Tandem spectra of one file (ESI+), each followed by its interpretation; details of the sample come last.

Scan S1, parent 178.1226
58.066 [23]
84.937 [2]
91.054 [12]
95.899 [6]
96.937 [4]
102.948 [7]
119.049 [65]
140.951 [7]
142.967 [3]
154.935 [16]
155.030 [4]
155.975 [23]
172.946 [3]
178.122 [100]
The ion is C11H16NO+. Estimated probability 1.00. RT 16 s.
Structure candidates for C11H16NO [M]+, most likely first: (3-formylphenyl)methyl-trimethylazanium, C[N+](C)(C)Cc1cccc(C=O)c1 12% | (2-formylphenyl)methyl-trimethylazanium, C[N+](C)(C)Cc1ccccc1C=O 12% | trimethyl(phenacyl)azanium, C[N+](C)(C)CC(=O)c1ccccc1 3% | none of these 73%
Peak assignments: 178.122 C11H16NO+ precursor | 119.049 C8H7O+ | 91.054 C7H7+ | 58.066 C3H8N+

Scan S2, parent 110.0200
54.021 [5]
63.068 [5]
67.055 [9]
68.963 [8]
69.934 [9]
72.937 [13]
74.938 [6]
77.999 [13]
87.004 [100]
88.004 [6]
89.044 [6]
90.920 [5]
No confident match or formula. RT 111 s.

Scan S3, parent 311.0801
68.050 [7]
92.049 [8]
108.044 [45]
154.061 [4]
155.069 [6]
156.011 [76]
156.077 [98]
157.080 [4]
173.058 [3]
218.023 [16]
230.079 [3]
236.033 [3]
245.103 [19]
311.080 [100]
Putatively Sulfadimethoxine (C12H14N4O4S, [M+H]+): COc1cc(NS(=O)(=O)c2ccc(N)cc2)nc(OC)n1 Could also be Sulfadoxine (COc1ncnc(NS(=O)(=O)c2ccc(N)cc2)c1OC). RT 217 s.
Peak assignments: 311.080 C12H15N4O4S+ precursor | 245.103 C12H13N4O2+ | 218.023 C6H8N3O4S+ | 156.077 C6H10N3O2+ | 156.011 C6H6NO2S+ | 154.061 C6H8N3O2+ | 108.044 C6H6NO+ | 92.049 C6H6N+

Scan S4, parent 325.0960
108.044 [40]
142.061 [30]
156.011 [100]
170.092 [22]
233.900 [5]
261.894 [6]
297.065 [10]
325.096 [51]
Ion C13H17N4O4S+, likely [M+H]+ of C13H16N4O4S; structure open. Estimated probability 0.99. RT 244 s.
Structure candidates for C13H16N4O4S [M+H]+, most likely first: CCOc1nc(NS(=O)(=O)c2ccc(N)cc2)cc(OC)n1 (in silico) 9% | CCOc1cc(NS(=O)(=O)c2ccc(N)cc2)nc(OC)n1 (in silico) 5% | CCOc1cc(OC)nc(NS(=O)(=O)c2ccc(N)cc2)n1 (in silico) 3% | none of these 83%
Peak assignments: 325.096 C13H17N4O4S+ precursor | 297.065 C11H13N4O4S+ | 170.092 C7H12N3O2+ | 156.011 C6H6NO2S+ | 142.061 C5H8N3O2+ | 108.044 C6H6NO+

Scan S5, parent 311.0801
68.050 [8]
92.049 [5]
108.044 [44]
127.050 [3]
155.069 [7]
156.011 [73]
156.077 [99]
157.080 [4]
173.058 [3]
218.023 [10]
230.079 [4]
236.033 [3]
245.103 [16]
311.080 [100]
Neutral formula C12H14N4O4S ([M+H]+); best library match Sulfadimethoxine, SMILES COc1cc(NS(=O)(=O)c2ccc(N)cc2)nc(OC)n1. The isomer Sulfadoxine (COc1ncnc(NS(=O)(=O)c2ccc(N)cc2)c1OC) fits about as well. RT 247 s.
Peak assignments: 311.080 C12H15N4O4S+ precursor | 245.103 C12H13N4O2+ | 218.023 C6H8N3O4S+ | 156.077 C6H10N3O2+ | 156.011 C6H6NO2S+ | 127.050 C5H7N2O2+ | 108.044 C6H6NO+ | 92.049 C6H6N+

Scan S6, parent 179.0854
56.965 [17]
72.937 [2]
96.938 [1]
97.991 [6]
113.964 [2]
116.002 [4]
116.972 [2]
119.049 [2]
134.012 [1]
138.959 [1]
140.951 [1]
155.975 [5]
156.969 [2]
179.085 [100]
Unassigned. RT 259 s.

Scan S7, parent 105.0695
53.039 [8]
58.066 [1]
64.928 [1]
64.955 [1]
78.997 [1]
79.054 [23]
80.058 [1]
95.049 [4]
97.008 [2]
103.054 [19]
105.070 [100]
The ion is C8H9+. Estimated probability 1.00. RT 260 s.
Peak assignments: 105.070 C8H9+ precursor | 79.054 C6H7+ | 53.039 C4H5+

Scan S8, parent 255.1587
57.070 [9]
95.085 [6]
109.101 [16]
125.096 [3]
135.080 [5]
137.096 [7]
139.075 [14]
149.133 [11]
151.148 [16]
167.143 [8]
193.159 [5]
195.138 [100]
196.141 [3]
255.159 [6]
The ion is C14H23O4+. Estimated probability 0.99. RT 285 s.
Peak assignments: 255.159 C14H23O4+ precursor | 195.138 C12H19O2+ | 193.159 C13H21O+ | 167.143 C11H19O+ | 151.148 C11H19+ | 149.133 C11H17+ | 139.075 C8H11O2+ | 137.096 C9H13O+ | 135.080 C9H11O+ | 109.101 C8H13+ | 95.085 C7H11+ | 57.070 C4H9+

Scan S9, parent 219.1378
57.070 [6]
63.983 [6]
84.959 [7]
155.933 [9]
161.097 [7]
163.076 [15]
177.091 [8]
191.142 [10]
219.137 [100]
The ion is C14H19O2+. Estimated probability 0.96. RT 299 s.
Structure candidates for C14H18O2 [M+H]+, most likely first: 6-tert-butyl-7-hydroxy-2,3-dihydro-1H-indene-4-carbaldehyde, CC(C)(C)c1cc(C=O)c2c(c1O)CCC2 10% | none of these 90%
Peak assignments: 219.137 C14H19O2+ precursor | 191.142 C13H19O+ | 177.091 C11H13O2+ | 163.076 C10H11O2+ | 57.070 C4H9+

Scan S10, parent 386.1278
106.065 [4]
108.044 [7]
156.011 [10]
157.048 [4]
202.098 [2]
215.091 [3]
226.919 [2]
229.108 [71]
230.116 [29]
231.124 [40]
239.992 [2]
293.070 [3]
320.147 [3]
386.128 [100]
Level 3: related to the [M+H]+ ion of Sulfapyrazole, Cc1cc(NS(=O)(=O)c2ccc(N)cc2)n(-c2ccccc2)n1, with +C2H3NO (+57.0215 Da). Ion C18H20N5O3S+, neutral C18H19N5O3S. The link is tentative. RT 307 s.
Peak assignments: 386.128 C18H20N5O3S+ precursor | 293.070 C12H13N4O3S+ | 231.124 C12H15N4O+ | 230.116 C12H14N4O+• | 229.108 C12H13N4O+ | 202.098 C11H12N3O+ | 156.011 C6H6NO2S+ | 108.044 C6H6NO+ | 106.065 C7H8N+

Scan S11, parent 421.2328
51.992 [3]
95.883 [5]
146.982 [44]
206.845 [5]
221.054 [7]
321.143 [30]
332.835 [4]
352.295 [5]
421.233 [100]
Ion C18H39NaO7P+, likely [M+Na]+ of C18H39O7P; structure open. Likely class: Organic phosphoric acids and derivatives. Estimated probability 0.97. RT 390 s.
Structure candidates for C18H39O7P [M+Na]+, most likely first: Tri(butoxyethyl)phosphate, CCCCOCCOP(=O)(OCCOCCCC)OCCOCCCC 17% | none of these 83%
Peak assignments: 421.233 C18H39NaO7P+ precursor | 321.143 C12H27NaO6P+ | 221.054 C6H15NaO5P+ | 146.982 C2H5NaO4P+

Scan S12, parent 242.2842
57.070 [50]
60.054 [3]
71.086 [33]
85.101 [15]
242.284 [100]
The ion is C16H36N+. Likely class: Organonitrogen compounds. Estimated probability 1.00. RT 393 s.
Peak assignments: 242.284 C16H36N+ precursor | 85.101 C6H13+ | 71.086 C5H11+ | 57.070 C4H9+

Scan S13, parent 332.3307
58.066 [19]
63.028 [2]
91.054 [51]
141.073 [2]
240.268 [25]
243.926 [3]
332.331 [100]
[M]+ of C23H42N: Benzyl-dimethyl-tetradecylammonium, CCCCCCCCCCCCCC[N+](C)(C)Cc1ccccc1, or an isomer much like it. Estimated probability 0.96. RT 408 s.
Structure candidates for C23H42N [M]+, most likely first: Benzyl-dimethyl-tetradecylammonium, CCCCCCCCCCCCCC[N+](C)(C)Cc1ccccc1 96% | none of these 4%
Peak assignments: 332.331 C23H42N+ precursor | 240.268 C16H34N+ | 91.054 C7H7+ | 58.066 C3H8N+

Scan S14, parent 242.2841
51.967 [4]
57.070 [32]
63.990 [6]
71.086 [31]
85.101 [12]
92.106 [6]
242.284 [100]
The ion is C16H36N+. Likely class: Organonitrogen compounds. Estimated probability 1.00. RT 448 s.
Peak assignments: 242.284 C16H36N+ precursor | 85.101 C6H13+ | 71.086 C5H11+ | 57.070 C4H9+

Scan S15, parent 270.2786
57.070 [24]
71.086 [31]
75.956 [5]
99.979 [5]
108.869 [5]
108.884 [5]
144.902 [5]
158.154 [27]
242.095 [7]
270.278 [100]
Ion C17H36NO+, likely [M+H]+ of C17H35NO; structure open. Estimated probability 0.94. RT 467 s.
Structure candidates for C17H35NO [M+H]+, most likely first: N,N-bis(2-ethylhexyl)formamide, CCCCC(CC)CN(C=O)CC(CC)CCCC 28% | N,N-dioctylformamide, CCCCCCCCN(C=O)CCCCCCCC 6% | N-octylnonanamide, CCCCCCCCNC(=O)CCCCCCCC 4% | none of these 62%
Peak assignments: 270.278 C17H36NO+ precursor | 158.154 C9H20NO+ | 71.086 C5H11+ | 57.070 C4H9+

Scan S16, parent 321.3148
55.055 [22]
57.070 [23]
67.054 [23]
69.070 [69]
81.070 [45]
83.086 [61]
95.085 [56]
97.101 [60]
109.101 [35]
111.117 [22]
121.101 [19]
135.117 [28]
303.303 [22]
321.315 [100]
The ion is C22H41O+. Estimated probability 1.00. RT 540 s.
Peak assignments: 321.315 C22H41O+ precursor | 303.303 C22H39+ | 135.117 C10H15+ | 121.101 C9H13+ | 111.117 C8H15+ | 109.101 C8H13+ | 97.101 C7H13+ | 95.085 C7H11+ | 83.086 C6H11+ | 81.070 C6H9+ | 69.070 C5H9+ | 67.054 C5H7+ | 57.070 C4H9+ | 55.055 C4H7+

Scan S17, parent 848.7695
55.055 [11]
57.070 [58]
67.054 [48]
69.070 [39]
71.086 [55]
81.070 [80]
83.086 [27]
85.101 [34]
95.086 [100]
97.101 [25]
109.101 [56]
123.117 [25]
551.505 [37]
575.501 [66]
Level 3: TG 50:2 | C53H98O6 | [M+NH4]+. RT 571 s.
Peak assignments: 575.501 C37H67O4+ | 551.505 C35H67O4+ | 123.117 C9H15+ | 109.101 C8H13+ | 97.101 C7H13+ | 95.086 C7H11+ | 85.101 C6H13+ | 83.086 C6H11+ | 81.070 C6H9+ | 71.086 C5H11+ | 69.070 C5H9+ | 67.054 C5H7+ | 57.070 C4H9+ | 55.055 C4H7+

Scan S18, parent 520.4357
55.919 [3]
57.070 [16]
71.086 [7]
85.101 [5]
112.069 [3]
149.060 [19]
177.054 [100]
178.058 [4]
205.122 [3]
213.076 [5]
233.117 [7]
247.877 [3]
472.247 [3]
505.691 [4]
Ion C32H58NO4+, likely [M+NH4]+ of C32H54O4; structure open. Estimated probability 0.98. RT 602 s.
Peak assignments: 233.117 C14H17O3+ | 177.054 C10H9O3+ | 149.060 C9H9O2+ | 85.101 C6H13+ | 71.086 C5H11+ | 57.070 C4H9+

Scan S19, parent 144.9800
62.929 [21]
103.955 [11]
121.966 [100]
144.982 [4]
Unknown. RT 639 s.

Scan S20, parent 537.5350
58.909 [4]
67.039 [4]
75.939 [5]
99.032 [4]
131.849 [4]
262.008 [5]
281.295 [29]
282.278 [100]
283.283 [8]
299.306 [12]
Ion C34H69N2O2+, likely [M+H]+ of C34H68N2O2; structure open. Estimated probability 0.98. RT 663 s.
Structure candidates for C34H68N2O2 [M+H]+, most likely first: N-[2-(hexadecanoylamino)ethyl]hexadecanamide, CCCCCCCCCCCCCCCC(=O)NCCNC(=O)CCCCCCCCCCCCCCC 57% | none of these 43%
Peak assignments: 299.306 C18H39N2O+ | 282.278 C18H36NO+ | 281.295 C18H37N2+

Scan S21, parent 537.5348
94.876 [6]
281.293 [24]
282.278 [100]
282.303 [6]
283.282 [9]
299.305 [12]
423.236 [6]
Ion C34H69N2O2+, likely [M+H]+ of C34H68N2O2; structure open. Estimated probability 0.99. RT 694 s.
Structure candidates for C34H68N2O2 [M+H]+, most likely first: N-[2-(hexadecanoylamino)ethyl]hexadecanamide, CCCCCCCCCCCCCCCC(=O)NCCNC(=O)CCCCCCCCCCCCCCC 57% | none of these 43%
Peak assignments: 299.305 C18H39N2O+ | 282.278 C18H36NO+ | 281.293 C18H37N2+

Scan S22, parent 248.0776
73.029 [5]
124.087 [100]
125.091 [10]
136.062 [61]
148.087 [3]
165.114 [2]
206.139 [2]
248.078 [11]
Ion C10H10N5O3+; neutral C10H9N5O3, RDBE 9; structure open. RT 705 s.
Peak assignments: 248.078 C10H10N5O3+ precursor | 136.062 C5H6N5+ | 73.029 C3H5O2+

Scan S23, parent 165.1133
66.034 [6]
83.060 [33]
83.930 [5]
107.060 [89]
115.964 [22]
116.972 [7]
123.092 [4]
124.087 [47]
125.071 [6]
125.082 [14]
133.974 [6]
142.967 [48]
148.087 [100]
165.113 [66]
The ion is C8H13N4+. Estimated probability 1.00. RT 707 s.
Peak assignments: 165.113 C8H13N4+ precursor | 148.087 C8H10N3+ | 125.082 C5H9N4+ | 124.087 C6H10N3+ | 107.060 C6H7N2+ | 83.060 C4H7N2+ | 66.034 C4H4N+

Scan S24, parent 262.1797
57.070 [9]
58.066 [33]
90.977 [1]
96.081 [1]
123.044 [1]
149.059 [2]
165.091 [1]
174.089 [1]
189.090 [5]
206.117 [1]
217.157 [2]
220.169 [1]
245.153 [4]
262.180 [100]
The ion is C16H24NO2+. Estimated probability 1.00. RT 707 s.
Peak assignments: 262.180 C16H24NO2+ precursor | 245.153 C16H21O2+ | 217.157 C15H21O+ | 189.090 C12H13O2+ | 149.059 C9H9O2+ | 58.066 C3H8N+ | 57.070 C4H9+

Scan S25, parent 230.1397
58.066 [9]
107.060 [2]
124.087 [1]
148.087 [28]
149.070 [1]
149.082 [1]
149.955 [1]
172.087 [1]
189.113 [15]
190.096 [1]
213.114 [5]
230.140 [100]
The ion is C12H16N5+. Likely class: Diazines. Estimated probability 1.00. RT 708 s.
Peak assignments: 230.140 C12H16N5+ precursor | 213.114 C12H13N4+ | 189.113 C10H13N4+ | 172.087 C10H10N3+ | 149.082 C7H9N4+ | 148.087 C8H10N3+ | 124.087 C6H10N3+ | 107.060 C6H7N2+ | 58.066 C3H8N+

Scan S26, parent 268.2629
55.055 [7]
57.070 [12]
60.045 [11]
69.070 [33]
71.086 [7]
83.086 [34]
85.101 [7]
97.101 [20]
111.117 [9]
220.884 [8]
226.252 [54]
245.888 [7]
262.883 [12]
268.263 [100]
The ion is C17H34NO+. Estimated probability 1.00. RT 709 s.
Peak assignments: 268.263 C17H34NO+ precursor | 226.252 C15H32N+ | 111.117 C8H15+ | 97.101 C7H13+ | 85.101 C6H13+ | 83.086 C6H11+ | 71.086 C5H11+ | 69.070 C5H9+ | 60.045 C2H6NO+ | 57.070 C4H9+ | 55.055 C4H7+

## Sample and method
Instrument: Q Exactive
Method: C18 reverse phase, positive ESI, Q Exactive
Run type: standard
Dataset: ABX 3D Mouse Plates 17-21
